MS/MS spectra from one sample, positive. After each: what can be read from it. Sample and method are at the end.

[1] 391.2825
{'355.260': 100 = C24H35O2+, '147.115': 40 = C11H15+, '356.265': 34, '213.163': 33 = C16H21+, '145.101': 29 = C11H13+, '185.130': 27, '107.086': 27 = C8H11+, '199.146': 26 = C15H19+, '159.116': 25 = C12H15+, '131.085': 25 = C10H11+, '133.100': 24 = C10H13+, '173.132': 24 = C13H17+, '135.116': 22 = C10H15+, '119.087': 22 = C9H11+, '161.131': 22 = C12H17+, '201.164': 20 = C15H21+, '187.147': 18 = C14H19+, '157.100': 16 = C12H13+}
Result: cholic acid, C24H40O5, [M+H-H2O]+, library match (level 2). SMILES CC(CCC(=O)O)C1CCC2C3C(O)CC4CC(O)CCC4(C)C3CC(O)C12C The spectrum does not separate it from 3a,4b,7a-trihydroxy-5b-cholanoic acid (CC(CCC(=O)O)C1CCC2C3C(O)CC4C(O)C(O)CCC4(C)C3CCC12C). (Lipids and lipid-like molecules / Steroids and steroid derivatives). Observed at 4.8 min.

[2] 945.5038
{'357.277': 100 = C24H37O2+, '358.282': 26, '375.290': 13, '339.267': 5 = C24H35O+, '376.295': 3}
Result: Composition C48H81O14S2+; not identified further. Class: Steroids and steroid derivatives. Observed at 5.4 min.

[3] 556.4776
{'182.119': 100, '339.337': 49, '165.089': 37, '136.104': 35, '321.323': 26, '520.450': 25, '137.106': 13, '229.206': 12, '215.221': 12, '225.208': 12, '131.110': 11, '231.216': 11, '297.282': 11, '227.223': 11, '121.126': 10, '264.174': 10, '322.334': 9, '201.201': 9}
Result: No annotation. Observed at 5.9 min.

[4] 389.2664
{'147.118': 100 = C11H15+, '145.100': 55 = C11H13+, '325.251': 51 = C23H33O+, '199.147': 47 = C15H19+, '161.133': 37 = C12H17+, '133.101': 35 = C10H13+, '105.070': 32 = C8H9+, '157.101': 27 = C12H13+, '201.163': 27 = C15H21+, '173.132': 25 = C13H17+, '197.132': 22 = C15H17+, '213.160': 20, '169.100': 20 = C13H13+, '183.117': 19 = C14H15+, '335.234': 19 = C24H31O+, '185.134': 18 = C14H17+, '119.085': 18 = C9H11+, '159.120': 18}
Result: Composition C24H37O4+; not identified further. Class: Steroids and steroid derivatives. Observed at 6.1 min.

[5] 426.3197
{'355.260': 100 = C24H35O2+, '213.162': 26 = C16H21+, '356.263': 26, '337.253': 14 = C24H33O+, '319.243': 14, '193.120': 12, '215.180': 11 = C16H23+, '227.179': 10 = C17H23+, '119.086': 10 = C9H11+, '205.120': 10, '175.147': 9 = C13H19+, '173.137': 9, '171.123': 9, '135.118': 9 = C10H15+, '161.132': 8 = C12H17+, '159.114': 8, '147.115': 8, '167.104': 8}
Result: Formula C24H40O5, ion [M+NH4]+. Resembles cholic acid (CC(CCC(=O)O)C1CCC2C3C(O)CC4CC(O)CCC4(C)C3CC(O)C12C) but not peak for peak; possibly an isomer. Compound class: Lipids and lipid-like molecules > Steroids and steroid derivatives. Observed at 4.8 min.

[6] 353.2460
{'143.086': 100 = C11H11+, '235.146': 89 = C18H19+, '157.101': 80 = C12H13+, '183.116': 76 = C14H15+, '225.163': 76 = C17H21+, '145.100': 75 = C11H13+, '196.123': 64, '209.132': 59 = C16H17+, '171.117': 58 = C13H15+, '170.108': 56, '169.099': 56 = C13H13+, '131.086': 52 = C10H11+, '185.133': 41 = C14H17+, '128.064': 40, '197.134': 37, '227.144': 37 = C16H19O+, '210.137': 36, '353.251': 32 = C24H33O2+ precursor}
Result: Composition C24H33O2+; not identified further. Class: Steroids and steroid derivatives. May be an in-source fragment. Observed at 5.1 min.

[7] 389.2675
{'353.248': 100 = C24H33O2+, '335.237': 93 = C24H31O+, '183.116': 91 = C14H15+, '175.111': 77 = C12H15O+, '145.102': 75 = C11H13+, '157.100': 72 = C12H13+, '209.130': 66 = C16H17+, '197.132': 65 = C15H17+, '211.147': 63 = C16H19+, '169.101': 59 = C13H13+, '133.102': 58, '143.085': 55 = C11H11+, '199.147': 54 = C15H19+, '185.132': 53 = C14H17+, '171.115': 53 = C13H15+, '225.162': 52 = C17H21+, '227.141': 51 = C16H19O+, '147.117': 50 = C11H15+}
Result: Composition C24H37O4+; not identified further. Class: Steroids and steroid derivatives. Observed at 5.1 min.

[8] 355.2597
{'145.100': 100 = C11H13+, '147.114': 48, '309.258': 31 = C23H33+, '107.086': 29 = C8H11+, '149.132': 27 = C11H17+, '201.159': 25, '199.149': 24 = C15H19+, '159.116': 22 = C12H15+, '173.130': 21, '211.143': 19, '109.104': 19, '133.099': 18, '245.154': 16 = C16H21O2+, '215.175': 16, '213.161': 16 = C16H21+, '119.084': 16 = C9H11+, '171.116': 15 = C13H15+, '187.148': 14 = C14H19+}
Result: Composition C24H35O2+; not identified further. Class: Steroids and steroid derivatives. May be an in-source fragment. Observed at 6.0 min.

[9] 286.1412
{'201.054': 100 = C12H9O3+, '115.055': 88 = C9H7+, '143.048': 70 = C10H7O+, '135.045': 56 = C8H7O2+, '171.046': 39, '202.058': 14, '173.061': 13, '159.045': 11, '144.057': 8, '136.049': 7, '172.047': 6, '117.073': 4, '131.051': 4, '86.096': 3 = C5H12N+, '112.079': 3, '127.056': 3, '151.100': 3}
Result: Neutral formula C17H19NO3 ([M+H]+); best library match Piperine, SMILES O=C(C=CC=Cc1ccc2c(c1)OCO2)N1CCCCC1. Belongs to Alkaloids and derivatives. Observed at 5.8 min.

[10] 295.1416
{'235.123': 100 = C16H15N2+, '130.065': 47 = C9H8N+, '280.117': 35, '236.126': 32, '220.098': 32, '222.114': 31, '221.104': 25, '295.137': 20, '233.106': 16 = C16H13N2+, '117.058': 13, '219.091': 12 = C15H11N2+, '234.114': 11, '277.133': 7 = C18H17N2O+, '134.095': 7 = C9H12N+, '120.079': 7, '250.132': 7, '208.110': 7 = C15H14N+, '111.081': 6 = C7H11O+}
Result: Composition C18H19N2O2+; not identified further. Class: Indoles and derivatives. Observed at 5.4 min.

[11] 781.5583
{'373.271': 100 = C24H37O3+, '355.260': 64 = C24H35O2+, '391.282': 57 = C24H39O4+, '309.255': 39 = C23H33+, '374.274': 27, '356.263': 14, '337.248': 13, '392.287': 12, '310.258': 9, '393.286': 4, '338.251': 4, '357.269': 3}
Result: Composition C48H77O8+; not identified further. Class: Steroids and steroid derivatives. Observed at 5.9 min.

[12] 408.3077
{'309.254': 100 = C23H33+, '355.259': 61 = C24H35O2+, '145.102': 45 = C11H13+, '213.162': 24 = C16H21+, '199.144': 21, '149.130': 20, '310.257': 20, '215.181': 19 = C16H23+, '373.270': 19 = C24H37O3+, '337.252': 18 = C24H33O+, '147.117': 16 = C11H15+, '159.116': 15 = C12H15+, '133.101': 14 = C10H13+, '161.136': 13, '117.072': 13, '201.164': 12 = C15H21+, '356.265': 12, '245.150': 12}
Result: [M+NH4]+ of C24H38O4. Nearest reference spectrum 12-Ketolithocholic acid, CC(CCC(=O)O)C1CCC2C3CCC4CC(O)CCC4(C)C3CC(=O)C12C; the fit is partial, so an isomer is as likely. Class: Lipids and lipid-like molecules > Steroids and steroid derivatives. Observed at 6.0 min.

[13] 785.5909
{'357.278': 100 = C24H37O2+, '358.280': 26, '373.274': 20 = C24H37O3+, '339.268': 16 = C24H35O+, '375.287': 14 = C24H39O3+, '355.263': 12 = C24H35O2+, '391.284': 10 = C24H39O4+, '374.276': 7, '309.257': 5 = C23H33+, '376.293': 4, '392.289': 3, '337.253': 3}
Result: Composition C48H81O8+; not identified further. Class: Steroids and steroid derivatives. Observed at 5.9 min.
Structure candidates for C24H40O4 [2M+H]+, most likely first: Deoxycholic acid, CC(CCC(=O)O)C1CCC2C3CCC4CC(O)CCC4(C)C3CC(O)C12C 0.30 | ChenoDeoxyCholic acid, CC(CCC(=O)O)C1CCC2C3C(O)CC4CC(O)CCC4(C)C3CCC12C 0.13 | Hyodeoxycholic acid, CC(CCC(=O)O)C1CCC2C3CC(O)C4CC(O)CCC4(C)C3CCC12C 0.05 | CC(CCC(=O)O)C1CCC2C3CCC4CC(O)CCC4(C)C3C(O)CC12C 0.04 | 1beta,3alpha-Dihydroxy-5beta-cholan-24-oic Acid, CC(CCC(=O)O)C1CCC2C3CCC4CC(O)CC(O)C4(C)C3CCC12C 0.03 | not listed 0.45

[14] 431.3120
{'395.290': 100 = C27H39O2+, '145.098': 76, '225.160': 60, '133.100': 54 = C10H13+, '377.277': 52, '269.187': 51 = C19H25O+, '143.085': 45 = C11H11+, '169.099': 40 = C13H13+, '183.115': 39 = C14H15+, '185.133': 39 = C14H17+, '131.087': 39 = C10H11+, '287.197': 38 = C19H27O2+, '157.099': 37 = C12H13+, '161.091': 34, '251.176': 34, '199.147': 29 = C15H19+, '107.085': 29 = C8H11+, '211.145': 29}
Result: Composition C27H43O4+; not identified further. Observed at 6.0 min.

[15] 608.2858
{'492.310': 100 = C28H46NO4S+, '339.267': 45 = C24H35O+, '493.314': 36, '321.255': 24 = C24H33+, '215.177': 18 = C16H23+, '236.088': 16, '340.266': 14 = C20H38NOS+, '201.162': 12 = C15H21+, '243.175': 11 = C17H23O+, '229.158': 11 = C16H21O+, '243.207': 10, '382.197': 9, '135.116': 9 = C10H15+, '136.039': 9 = C7H6NO2+, '384.217': 9, '161.132': 8 = C12H17+, '203.145': 8 = C11H23OS+, '175.149': 8}
Result: Ion C31H46NO9S+, likely [M+H]+ of C31H45NO9S; structure open. Observed at 5.7 min.
Structure candidates for C31H45NO9S [M+H]+, most likely first: CC(CCC(=O)Nc1ccc(O)c(C(=O)O)c1)C1CCC2C3CCC4CC(OS(=O)(=O)O)CCC4(C)C3CC(O)C12C (in silico) 0.21 | not listed 0.79

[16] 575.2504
{'440.220': 100, '292.146': 34, '250.100': 31 = C17H13FN+, '441.223': 28, '466.202': 20, '422.212': 18, '380.158': 15, '276.117': 12 = C19H15FN+, '362.151': 11, '251.106': 8, '467.205': 8, '293.149': 7, '318.163': 6, '306.128': 5, '442.223': 5, '294.157': 5, '575.256': 5 = C33H36FN2O6+ precursor, '423.213': 4}
Result: Tentative: para-Hydroxyatorvastatin (C33H35FN2O6, [M+H]+), CC(C)c1c(C(=O)Nc2ccc(O)cc2)c(-c2ccccc2)c(-c2ccc(F)cc2)n1CCC(O)CC(O)CC(=O)O, or a close isomer. Alternative with the same formula: ortho-Hydroxyatorvastatin (CC(C)c1c(C(=O)Nc2ccccc2O)c(-c2ccccc2)c(-c2ccc(F)cc2)n1CCC(O)CC(O)CC(=O)O). Observed at 6.0 min.

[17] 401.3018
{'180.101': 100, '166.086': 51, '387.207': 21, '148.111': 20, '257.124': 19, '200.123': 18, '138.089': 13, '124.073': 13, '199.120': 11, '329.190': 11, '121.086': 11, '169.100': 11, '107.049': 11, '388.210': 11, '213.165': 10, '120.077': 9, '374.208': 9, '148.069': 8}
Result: No annotation. Observed at 5.0 min.

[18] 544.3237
{'490.293': 100 = C31H40NO4+, '337.250': 94 = C24H33O+, '236.091': 49 = C12H14NO4+, '227.142': 42 = C16H19O+, '199.146': 39 = C15H19+, '319.237': 37, '491.296': 34, '159.116': 25 = C12H15+, '185.130': 23, '227.176': 22, '213.162': 21 = C16H21+, '338.254': 20, '154.049': 19 = C7H8NO3+, '295.240': 16 = C22H31+, '209.128': 15, '145.102': 15 = C11H13+, '229.159': 14 = C16H21O+, '320.247': 13}
Result: Ion C31H46NO7+, likely [M+H]+ of C31H45NO7; structure open. Class: Steroids and steroid derivatives. Observed at 5.7 min.
Structure candidates for C31H45NO7 [M+H]+, most likely first: CC(CCC(=O)Nc1ccc(O)c(C(=O)O)c1)C1CCC2C3C(O)CC4CC(O)CCC4(C)C3CC(O)C12C (in silico) 0.19 | not listed 0.81

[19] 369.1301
{'177.052': 100, '145.027': 98 = C9H5O2+, '117.033': 37 = C8H5O+, '149.059': 24 = C9H9O2+, '146.031': 12, '178.055': 11, '89.040': 7, '134.037': 5, '161.059': 3 = C10H9O2+}
Result: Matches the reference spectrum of curcumin. Formula C21H20O6, ion [M+H]+, structure COc1cc(C=CC(=O)CC(=O)C=Cc2ccc(O)c(OC)c2)ccc1O. Compound class: Phenylpropanoids and polyketides / Diarylheptanoids. Observed at 5.0 min.

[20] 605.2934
{'180.101': 100 = C10H14NO2+, '301.152': 34, '303.167': 16, '181.102': 9, '302.155': 7, '182.080': 6 = C9H12NO3+, '133.086': 5, '482.225': 4, '357.180': 4, '347.156': 3, '124.076': 3}
Result: Ion C33H41N4O7+, likely [M+H]+ of C33H40N4O7; structure open. Class: Tetrapyrroles and derivatives. Observed at 4.7 min.

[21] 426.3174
{'355.261': 100 = C24H35O2+, '213.164': 24 = C16H21+, '356.263': 23, '227.180': 16 = C17H23+, '245.150': 14, '247.167': 12, '199.148': 12 = C15H19+, '159.115': 9, '254.206': 9, '273.187': 8, '173.130': 8, '373.274': 8 = C24H37O3+, '145.099': 8, '147.113': 8, '215.178': 7 = C16H23+, '135.117': 7 = C10H15+, '161.130': 6, '211.147': 6 = C16H19+}
Result: [M+NH4]+ of C24H40O5: cholic acid, CC(CCC(=O)O)C1CCC2C3C(O)CC4CC(O)CCC4(C)C3CC(O)C12C, or an isomer much like it. Class: Steroids and steroid derivatives. Observed at 5.4 min.
Structure candidates for C24H40O5 [M+NH4]+, most likely first: cholic acid, CC(CCC(=O)O)C1CCC2C3C(O)CC4CC(O)CCC4(C)C3CC(O)C12C 0.25 | Muricholic acid, CC(CCC(=O)O)C1CCC2C3C(O)C(O)C4CC(O)CCC4(C)C3CCC12C 0.10 | CC(CCC(=O)O)C1C(O)CC2C3C(O)CC4CCCCC4(C)C3CC(O)C21C 0.07 | CC(CCC(=O)O)C1CC(O)C2C3CCC4CC(O)CCC4(C)C3C(O)CC12C 0.05 | 1,3,12-Trihydroxycholan-24-oic acid, CC(CCC(=O)O)C1CCC2C3CCC4CC(O)CC(O)C4(C)C3CC(O)C12C 0.04 | not listed 0.49

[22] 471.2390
{'309.256': 100 = C23H33+, '215.180': 62 = C16H23+, '355.263': 46 = C21H39O2S+, '407.224': 40 = C23H35O4S+, '145.101': 36 = C11H13+, '199.148': 35 = C15H19+, '213.164': 35 = C16H21+, '147.116': 34 = C11H15+, '133.100': 30 = C10H13+, '201.163': 30 = C15H21+, '337.250': 28, '159.117': 27 = C12H15+, '149.133': 26 = C11H17+, '161.133': 25 = C12H17+, '107.085': 23 = C8H11+, '187.148': 21 = C14H19+, '109.101': 19 = C8H13+, '227.143': 17 = C16H19O+}
Result: Composition C24H39O7S+; not identified further. Class: Steroids and steroid derivatives. Observed at 4.9 min.
Structure candidates for C24H38O7S [M+H]+, most likely first: CC(CCC(=O)O)C1CCC2C3CCC4CC(OS(=O)(=O)O)CCC4(C)C3CC(=O)C12C (in silico) 0.13 | not listed 0.87

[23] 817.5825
{'355.262': 100 = C24H35O2+, '373.273': 61 = C24H37O3+, '356.265': 25, '374.277': 11, '391.283': 9 = C24H39O4+, '337.255': 7}
Result: Composition C48H81O10+; not identified further. Class: Steroids and steroid derivatives. Observed at 4.8 min.
Structure candidates for C24H40O5 [2M+H]+, most likely first: cholic acid, CC(CCC(=O)O)C1CCC2C3C(O)CC4CC(O)CCC4(C)C3CC(O)C12C 0.30 | not listed 0.70

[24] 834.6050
{'373.272': 100 = C24H37O3+, '355.260': 70 = C24H35O2+, '426.318': 42, '374.273': 27, '356.264': 14, '391.281': 11 = C24H39O4+, '427.321': 11, '817.585': 5 = C48H81O10+, '392.282': 3, '357.267': 3}
Result: Composition C48H84NO10+; not identified further. Class: Steroids and steroid derivatives. Observed at 5.4 min.

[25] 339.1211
{'147.043': 100 = C9H7O2+ coumaroyl acylium, '145.027': 60 = C9H5O2+, '177.054': 52 = C10H9O3+ feruloyl acylium, '119.049': 37 = C8H7O+, '223.075': 30 = C15H11O2+, '117.033': 21 = C8H5O+, '195.079': 16 = C14H11O+, '149.059': 15 = C9H9O2+, '131.048': 10 = C9H7O+, '148.047': 10, '255.100': 8 = C16H15O3+, '137.059': 7 = C8H9O2+, '224.079': 7, '146.031': 6, '91.054': 6, '136.052': 6, '178.059': 6, '161.059': 3 = C10H9O2+}
Result: [M+H]+, C20H18O5, COc1cc(C=CC(=O)CC(=O)C=Cc2ccc(O)cc2)ccc1O, Demethoxycurcumin [level 2]. Belongs to Phenylpropanoids and polyketides > Diarylheptanoids. Observed at 5.9 min.

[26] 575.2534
{'440.220': 100, '292.148': 46 = C20H19FN+, '250.101': 41 = C17H13FN+, '441.223': 28, '380.163': 22, '422.210': 20, '293.150': 12, '362.152': 10, '276.114': 10, '466.198': 9, '398.170': 7, '423.214': 7, '294.164': 6 = C20H21FN+, '280.150': 5 = C19H19FN+, '251.104': 5, '442.226': 5, '467.202': 4, '108.045': 4}
Result: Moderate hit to para-Hydroxyatorvastatin, CC(C)c1c(C(=O)Nc2ccc(O)cc2)c(-c2ccccc2)c(-c2ccc(F)cc2)n1CCC(O)CC(O)CC(=O)O; C33H35FN2O6 as [M+H]+. The formula is firmer than the structure. Could also be ortho-Hydroxyatorvastatin (CC(C)c1c(C(=O)Nc2ccccc2O)c(-c2ccccc2)c(-c2ccc(F)cc2)n1CCC(O)CC(O)CC(=O)O). Observed at 5.3 min.

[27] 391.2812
{'145.101': 100 = C11H13+, '309.256': 77 = C23H33+, '199.147': 45 = C15H19+, '149.132': 34 = C11H17+, '201.163': 34 = C15H21+, '215.179': 33 = C16H23+, '147.116': 30 = C11H15+, '213.162': 29 = C16H21+, '159.117': 29 = C12H15+, '355.261': 28 = C24H35O2+, '133.101': 23 = C10H13+, '227.179': 22 = C17H23+, '105.070': 22 = C8H9+, '185.132': 20 = C14H17+, '107.086': 20 = C8H11+, '310.259': 18, '187.147': 17 = C14H19+, '337.250': 17 = C24H33O+}
Result: C24H38O4, seen as [M+H]+. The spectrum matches 12-Ketolithocholic acid, C1CC2C(CC(=O)C3(C)C(C(C)CCC(=O)O)CCC23)C2(C)CCC(O)CC12 (MSI level 2). Compound class: Lipids and lipid-like molecules / Steroids and steroid derivatives. Observed at 5.9 min.

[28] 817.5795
{'355.260': 100 = C24H35O2+, '373.270': 97 = C24H37O3+, '356.263': 29, '374.274': 26, '357.274': 6, '375.279': 6, '155.070': 5 = C8H11O3+, '584.252': 4, '337.247': 3, '180.104': 3}
Result: Composition C48H81O10+; not identified further. Class: Steroids and steroid derivatives. Observed at 5.5 min.
Structure candidates for C24H40O5 [2M+H]+, most likely first: cholic acid, CC(CCC(=O)O)C1CCC2C3C(O)CC4CC(O)CCC4(C)C3CC(O)C12C 0.30 | not listed 0.70

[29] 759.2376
{'391.114': 100, '392.117': 25, '177.055': 10 = C10H9O3+, '369.128': 10, '443.099': 7, '285.108': 7 = C15H18NaO4+, '369.157': 5, '370.137': 5, '155.071': 4 = C8H11O3+, '475.130': 4 = C32H20NaO3+, '313.159': 4, '161.060': 4, '193.041': 4, '193.104': 3, '185.070': 3, '175.082': 3, '219.063': 3}
Result: Composition C42H40NaO12+; not identified further. Class: Diarylheptanoids. Observed at 6.0 min.

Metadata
Listed for the study as a whole: Homo sapiens, Bacteria
Instrument: Orbitrap Fusion
Preparation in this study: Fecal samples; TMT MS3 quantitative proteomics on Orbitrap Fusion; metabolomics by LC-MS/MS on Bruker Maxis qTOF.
Data set: UC Severity Multiomics MSV000082094
